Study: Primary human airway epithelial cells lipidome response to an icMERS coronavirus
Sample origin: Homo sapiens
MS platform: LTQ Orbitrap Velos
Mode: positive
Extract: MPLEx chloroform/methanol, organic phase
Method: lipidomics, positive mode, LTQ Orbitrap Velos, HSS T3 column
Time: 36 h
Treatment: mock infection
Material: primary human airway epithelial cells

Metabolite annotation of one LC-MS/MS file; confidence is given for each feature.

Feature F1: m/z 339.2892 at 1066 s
vs (70-100%): 339.2884 [C21H39O3+ precursor]
m (10-30%): 95.0854 [C7H11+], 109.1010 [C8H13+], 121.1009 [C9H13+], 321.2774 [C21H37O2+]
w (0-10%): 97.1010 [C7H13+], 123.1166 [C9H15+], 135.1164 [C10H15+], 149.1321 [C11H17+], 217.1217
Composition C21H39O3+; not identified further. Confidence 1.00.

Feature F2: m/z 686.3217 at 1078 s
vs (70-100%): 565.2103
s (30-70%): 613.2312 [C31H30FN8O5+], 621.2717 [C34H34FN8O3+]
m (10-30%): 359.0288, 361.0251, 509.1482 [C30H22FN2O5+], 669.2953 [C35H38FN8O5+]
w (0-10%): 149.0445, 174.1399 [C8H17FN3+], 566.2195 [C32H29FN5O4+]
Precursor ion composition C35H41FN9O5+; no structure assigned.

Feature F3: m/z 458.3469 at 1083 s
vs (70-100%): 133.0856, 165.0906 [C10H13O2+], 315.1797 [C16H27O6+]
s (30-70%): 121.0646 [C8H9O+], 247.2052 [C17H27O+], 291.2312
m (10-30%): 147.0800 [C10H11O+], 177.1118, 209.1168 [C12H17O3+]
w (0-10%): 271.1539 [C14H23O5+]
C25H48NO6+; most likely C25H44O6 as [M+NH4]+. No structure assigned. Confidence 1.00.
Candidates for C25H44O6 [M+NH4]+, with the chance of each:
  CCCCCCC(C)(C)c1ccc(OCCOCCOCCOCCOCCO)cc1: 43%
  CCCCCCCCCc1ccc(OCCOCCOCCOCCOCCO)cc1: 11%
  CCCCCC(C)(CC)c1ccc(OCCOCCOCCOCCOCCO)cc1: 4%
  CCC(C)CCC(CC)c1ccc(OCCOCCOCCOCCOCCO)cc1: 4%
  other: 38%

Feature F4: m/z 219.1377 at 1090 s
vs (70-100%): 219.1374 [C14H19O2+ precursor]
w (0-10%): 131.0854 [C10H11+], 135.0802 [C9H11O+], 149.0594 [C9H9O2+], 162.1275, 173.0959 [C12H13O+], 175.1112 [C12H15O+], 191.1065 [C12H15O2+], 201.1270 [C14H17O+], 202.1588
C14H19O2+; most likely C14H18O2 as [M+H]+. No structure assigned. Confidence 0.92.

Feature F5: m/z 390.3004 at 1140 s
vs (70-100%): 390.2994 [C24H40NO3+ precursor]
s (30-70%): 98.0963 [C6H12N+], 372.2889 [C24H38NO2+]
m (10-30%): 315.2314 [C21H31O2+]
w (0-10%): 306.1808, 316.2268 [C20H30NO2+]
C24H40NO3+; most likely C24H39NO3 as [M+H]+. No structure assigned. Confidence 0.93.

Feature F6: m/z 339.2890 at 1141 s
vs (70-100%): 339.2884 [C21H39O3+ precursor]
m (10-30%): 95.0854 [C7H11+], 97.1011 [C7H13+], 109.1010 [C8H13+], 121.1009 [C9H13+], 321.2779 [C21H37O2+]
w (0-10%): 123.1164 [C9H15+], 135.1164 [C10H15+], 149.1321 [C11H17+], 265.2516 [C18H33O+]
Composition C21H39O3+; not identified further. Confidence 1.00.

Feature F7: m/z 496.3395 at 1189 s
vs (70-100%): 184.0731 [C5H15NO4P+]
s (30-70%): 104.1069 [C5H14NO+]
m (10-30%): 478.3290 [C24H49NO6P+], 496.3397 [C24H51NO7P+ precursor]
lysophosphatidylcholine; LPC 16:0; C24H50NO7P; [M+H]+.

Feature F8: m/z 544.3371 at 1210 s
vs (70-100%): 146.9814 [C2H5NaO4P+]
s (30-70%): 339.2885 [C21H39O3+]
m (10-30%): 485.2628 [C23H43NaO7P+]
C26H52NNaO7P+; most likely C26H52NO7P as [M+Na]+. No structure assigned. Confidence 0.99.

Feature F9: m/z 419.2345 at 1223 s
vs (70-100%): 307.1084 [C16H20O4P+], 363.1709 [C20H28O4P+]
s (30-70%): 123.0802 [C8H11O+], 360.8382
m (10-30%): 124.9996 [C2H6O4P+], 163.0148 [C5H8O4P+], 251.0460 [C12H12O4P+]
w (0-10%): 95.0858 [C7H11+], 109.1014 [C8H13+], 123.1161 [C9H15+]
C24H36O4P+; most likely C24H35O4P as [M+H]+. No structure assigned. Class: Organic phosphoric acids and derivatives. Confidence 0.91.

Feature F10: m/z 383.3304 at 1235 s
vs (70-100%): 365.3195 [C27H41+]
s (30-70%): 383.3336 [C27H43O+ precursor]
m (10-30%): 109.1010 [C8H13+], 161.1321 [C12H17+], 199.1478 [C15H19+], 213.1633 [C16H21+], 309.2568 [C23H33+]
w (0-10%): 133.1009 [C10H13+], 253.1946 [C19H25+], 255.2104 [C19H27+]
Composition C27H43O+; not identified further. Class: Steroids and steroid derivatives. Confidence 1.00.

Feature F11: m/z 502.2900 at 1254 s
vs (70-100%): 459.2472 [C21H41NaO7P+]
s (30-70%): 120.9659, 164.0080 [C2H8NNaO4P+], 339.2888 [C21H39O3+]
m (10-30%): 502.2893 [C23H46NNaO7P+ precursor]
w (0-10%): 145.9974 [C2H6NNaO3P+], 361.2707 [C21H38NaO3+]
Tentative: LPE 18:1 (C23H46NO7P, [M+Na]+).

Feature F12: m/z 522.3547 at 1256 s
vs (70-100%): 184.0730 [C5H15NO4P+]
s (30-70%): 104.1069 [C5H14NO+]
m (10-30%): 504.3441 [C26H51NO6P+], 522.3549 [C26H53NO7P+ precursor]
Lipid: LPC 18:1 (C26H52NO7P, [M+H]+).

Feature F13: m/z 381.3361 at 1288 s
vs (70-100%): 363.3247 [C24H43O2+]
s (30-70%): 109.1009 [C8H13+], 123.1165 [C9H15+], 151.1478 [C11H19+]
m (10-30%): 95.0854 [C7H11+], 137.1320 [C10H17+], 149.1321 [C11H17+], 163.1476 [C12H19+], 191.1789 [C14H23+], 345.3144 [C24H41O+]
Level 3: related to FA 22:1, with +C2H2O (+42.0106 Da). Ion C24H45O3+, neutral C24H44O3. The formula is firmer than the structure.

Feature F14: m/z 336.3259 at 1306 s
vs (70-100%): 319.2992 [C22H39O+], 336.3255 [C22H42NO+ precursor]
s (30-70%): 301.2887 [C22H37+]
m (10-30%): 95.0855 [C7H11+], 97.1011 [C7H13+], 109.1011 [C8H13+], 121.1011 [C9H13+], 123.1167 [C9H15+], 135.1167 [C10H15+]
w (0-10%): 128.1068 [C7H14NO+]
Composition C22H42NO+; not identified further. Confidence 0.98.

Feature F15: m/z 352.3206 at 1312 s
vs (70-100%): 142.1588 [C9H20N+], 335.2937 [C22H39O2+]
s (30-70%): 95.0854 [C7H11+], 352.3207 [C22H42NO2+ precursor]
m (10-30%): 109.1010 [C8H13+], 123.1166 [C9H15+], 128.1431 [C8H18N+], 209.1532 [C13H21O2+], 210.1848 [C13H24NO+], 317.2832 [C22H37O+]
Composition C22H42NO2+; not identified further. Confidence 0.95.

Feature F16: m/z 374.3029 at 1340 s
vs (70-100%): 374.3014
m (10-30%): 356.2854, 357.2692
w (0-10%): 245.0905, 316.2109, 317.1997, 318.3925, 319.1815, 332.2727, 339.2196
Not annotated.

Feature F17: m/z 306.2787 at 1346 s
vs (70-100%): 306.2782 [C20H36NO+ precursor]
s (30-70%): 141.1270 [C9H17O+]
m (10-30%): 95.0854 [C7H11+], 109.1010 [C8H13+], 123.1166 [C9H15+], 127.1115 [C8H15O+], 166.1585 [C11H20N+], 180.1741 [C12H22N+], 278.2836 [C19H36N+], 288.2680 [C20H34N+]
Composition C20H36NO+; not identified further. Confidence 0.98.

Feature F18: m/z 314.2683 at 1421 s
vs (70-100%): 95.0854 [C7H11+], 97.1010 [C7H13+], 109.1010 [C8H13+]
s (30-70%): 99.0803 [C6H11O+], 111.1167 [C8H15+], 123.1165 [C9H15+], 314.2693 [C18H36NO3+ precursor]
m (10-30%): 113.0959 [C7H13O+], 127.1115 [C8H15O+], 137.1322 [C10H17+]
Composition C18H36NO3+; not identified further. Confidence 1.00.

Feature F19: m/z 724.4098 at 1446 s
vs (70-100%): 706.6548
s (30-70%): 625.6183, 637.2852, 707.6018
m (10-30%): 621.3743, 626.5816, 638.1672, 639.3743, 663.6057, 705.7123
Not annotated.

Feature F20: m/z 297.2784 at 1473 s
vs (70-100%): 247.2416 [C18H31+]
s (30-70%): 97.1011 [C7H13+], 135.1166 [C10H15+], 149.1322 [C11H17+], 265.2520 [C18H33O+]
m (10-30%): 95.0854 [C7H11+], 109.1011 [C8H13+], 111.1167 [C8H15+], 121.1010 [C9H13+], 163.1478 [C12H19+]
Composition C19H37O2+; not identified further. Class: Fatty Acyls. Confidence 1.00.

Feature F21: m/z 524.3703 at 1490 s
vs (70-100%): 184.0729 [C5H15NO4P+]
s (30-70%): 104.1068 [C5H14NO+]
m (10-30%): 506.3594 [C26H53NO6P+], 524.3699 [C26H55NO7P+ precursor]
Level 3: LPC 18:0 | C26H54NO7P | [M+H]+. The spectrum gives chain length, not branching or attachment site.

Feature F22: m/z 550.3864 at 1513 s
vs (70-100%): 184.0729 [C5H15NO4P+]
s (30-70%): 104.1068 [C5H14NO+]
m (10-30%): 550.3860 [C28H57NO7P+ precursor]
w (0-10%): 532.3751 [C28H55NO6P+]
lysophosphatidylcholine; LPC 20:1; C28H56NO7P; [M+H]+.

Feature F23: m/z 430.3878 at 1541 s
vs (70-100%): 311.2939 [C20H39O2+]
s (30-70%): 430.3868 [C25H52NO4+ precursor]
Composition C25H52NO4+; not identified further. Confidence 0.99.
Candidates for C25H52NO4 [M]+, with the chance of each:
  bis(2-hydroxyethyl)-methyl-(2-octadecanoyloxyethyl)azanium, CCCCCCCCCCCCCCCCCC(=O)OCC[N+](C)(CCO)CCO: 19%
  other: 81%

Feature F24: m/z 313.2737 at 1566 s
vs (70-100%): 313.2730 [C19H37O3+ precursor]
m (10-30%): 95.0854 [C7H11+], 257.2471 [C16H33O2+]
w (0-10%): 97.1011 [C7H13+], 103.0752 [C5H11O2+], 109.1010 [C8H13+], 111.1166 [C8H15+], 123.1166 [C9H15+], 137.1322 [C10H17+], 239.2365 [C16H31O+]
Composition C19H37O3+; not identified further. Confidence 1.00.

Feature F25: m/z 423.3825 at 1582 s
vs (70-100%): 405.3718 [C27H49O2+]
s (30-70%): 109.1010 [C8H13+], 123.1165 [C9H15+], 151.1478 [C11H19+]
m (10-30%): 95.0854 [C7H11+], 97.1010 [C7H13+], 111.1166 [C8H15+], 137.1321 [C10H17+], 163.1476 [C12H19+], 387.3615 [C27H47O+]
Composition C27H51O3+; not identified further. Confidence 0.93.

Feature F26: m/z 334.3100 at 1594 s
vs (70-100%): 334.3097 [C22H40NO+ precursor]
s (30-70%): 95.0854 [C7H11+], 109.1010 [C8H13+], 127.1115 [C8H15O+], 141.1272 [C9H17O+], 155.1428 [C10H19O+]
m (10-30%): 123.1166 [C9H15+], 169.1584 [C11H21O+], 316.2994 [C22H38N+]
w (0-10%): 204.1741 [C14H22N+]
Composition C22H40NO+; not identified further. Confidence 0.98.

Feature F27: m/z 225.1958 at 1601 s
vs (70-100%): 225.1956 [C13H25N2O+ precursor]
s (30-70%): 182.1535 [C11H20NO+]
m (10-30%): 124.1118 [C8H14N+], 125.0958 [C8H13O+], 166.9569, 168.1379 [C10H18NO+], 207.1853 [C13H23N2+], 208.1690 [C13H22NO+]
w (0-10%): 139.1113 [C9H15O+], 164.1431 [C11H18N+]
C13H25N2O+; most likely C13H24N2O as [M+H]+. No structure assigned. Confidence 0.78.

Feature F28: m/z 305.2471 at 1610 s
vs (70-100%): 305.2467 [C20H33O2+ precursor]
s (30-70%): 165.0906 [C10H13O2+]
m (10-30%): 135.0801 [C9H11O+], 151.0750 [C9H11O2+], 175.1113 [C12H15O+]
w (0-10%): 109.1009 [C8H13+], 149.0958 [C10H13O+], 161.0957 [C11H13O+], 203.1425 [C14H19O+], 287.2368 [C20H31O+]
Composition C20H33O2+; not identified further. Confidence 1.00.

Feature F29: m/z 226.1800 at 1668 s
vs (70-100%): 226.1796 [C13H24NO2+ precursor]
s (30-70%): 173.1321 [C13H17+]
m (10-30%): 95.0854 [C7H11+], 163.1478 [C12H19+], 191.1427 [C13H19O+], 208.1691 [C13H22NO+], 209.1531 [C13H21O2+]
w (0-10%): 107.0854 [C8H11+], 131.0852 [C10H11+], 180.1743 [C12H22N+]
Composition C13H24NO2+; not identified further. Confidence 1.00.

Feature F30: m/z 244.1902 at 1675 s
vs (70-100%): 163.1477 [C12H19+], 181.1582 [C12H21O+]
m (10-30%): 95.0854 [C7H11+], 97.1010 [C7H13+], 107.0854 [C8H11+], 121.1010 [C9H13+], 198.1848 [C12H24NO+], 209.1530 [C13H21O2+], 227.1637 [C13H23O3+], 244.1916 [C13H26NO3+ precursor]
Composition C13H26NO3+; not identified further. Confidence 1.00.

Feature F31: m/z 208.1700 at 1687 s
vs (70-100%): 208.1683 [C13H22NO+ precursor]
m (10-30%): 173.1319 [C13H17+], 191.1424 [C13H19O+]
w (0-10%): 95.0852 [C7H11+], 107.0855 [C8H11+], 149.0594, 149.1321 [C11H17+], 151.1224, 163.1478 [C12H19+], 180.1745 [C12H22N+]
Composition C13H22NO+; not identified further. Confidence 0.99.

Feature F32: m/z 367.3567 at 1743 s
vs (70-100%): 109.1011 [C8H13+], 123.1166 [C9H15+]
s (30-70%): 95.0853 [C7H11+], 97.1010 [C7H13+], 111.1168 [C8H15+], 137.1323 [C10H17+], 151.1478 [C11H19+], 165.1632 [C12H21+]
m (10-30%): 121.1012 [C9H13+], 149.1321 [C11H17+]
C24H47O2+; most likely C24H46O2 as [M+H]+. No structure assigned. Confidence 0.95.

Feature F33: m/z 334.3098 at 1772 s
vs (70-100%): 317.2831 [C22H37O+], 334.3097 [C22H40NO+ precursor]
m (10-30%): 95.0854 [C7H11+], 109.1010 [C8H13+], 123.1165 [C9H15+], 299.2726 [C22H35+]
w (0-10%): 121.1009 [C9H13+], 135.1165 [C10H15+], 137.1322 [C10H17+], 149.1322 [C11H17+]
Composition C22H40NO+; not identified further. Confidence 1.00.

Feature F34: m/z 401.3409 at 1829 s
vs (70-100%): 383.3299 [C27H43O+]
s (30-70%): 401.3405 [C27H45O2+ precursor]
m (10-30%): 175.1114 [C12H15O+]
w (0-10%): 95.0854 [C7H11+], 177.1271 [C12H17O+], 365.3197 [C27H41+]
Composition C27H45O2+; not identified further. Confidence 1.00.

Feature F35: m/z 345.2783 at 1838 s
vs (70-100%): 201.1268 [C14H17O+], 345.2781 [C23H37O2+ precursor]
m (10-30%): 173.0957 [C12H13O+]
w (0-10%): 219.1373 [C14H19O2+]
Composition C23H37O2+; not identified further. Confidence 0.97.

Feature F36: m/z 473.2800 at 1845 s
vs (70-100%): 417.2178 [C24H34O4P+]
s (30-70%): 361.1555 [C20H26O4P+]
m (10-30%): 473.2806 [C28H42O4P+ precursor]
C28H42O4P+; most likely C28H41O4P as [M+H]+. No structure assigned. Confidence 0.92.
Candidates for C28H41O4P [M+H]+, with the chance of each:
  CC(C)(C)c1cc2c(c(C(C)(C)C)c1)OP(=O)(O)Oc1c-2cc(C(C)(C)C)cc1C(C)(C)C: 49%
  CCCc1cc2c(c(C(C)(C)C)c1)OP(=O)(O)Oc1c(cc(CCC)cc1C(C)(C)C)CC2: 3%
  other: 48%

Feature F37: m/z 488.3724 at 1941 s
vs (70-100%): 233.1529 [C15H21O2+], 251.1634 [C15H23O3+]
s (30-70%): 205.1581 [C14H21O+]
m (10-30%): 135.0799 [C9H11O+], 149.0956 [C10H13O+], 163.0745 [C10H11O2+], 163.1473 [C12H19+], 177.0905 [C11H13O2+], 191.1426 [C13H19O+], 215.1424 [C15H19O+]
Composition C30H50NO4+; not identified further. Confidence 0.99.

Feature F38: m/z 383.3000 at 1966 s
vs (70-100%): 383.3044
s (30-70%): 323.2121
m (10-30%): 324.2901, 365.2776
Unknown.
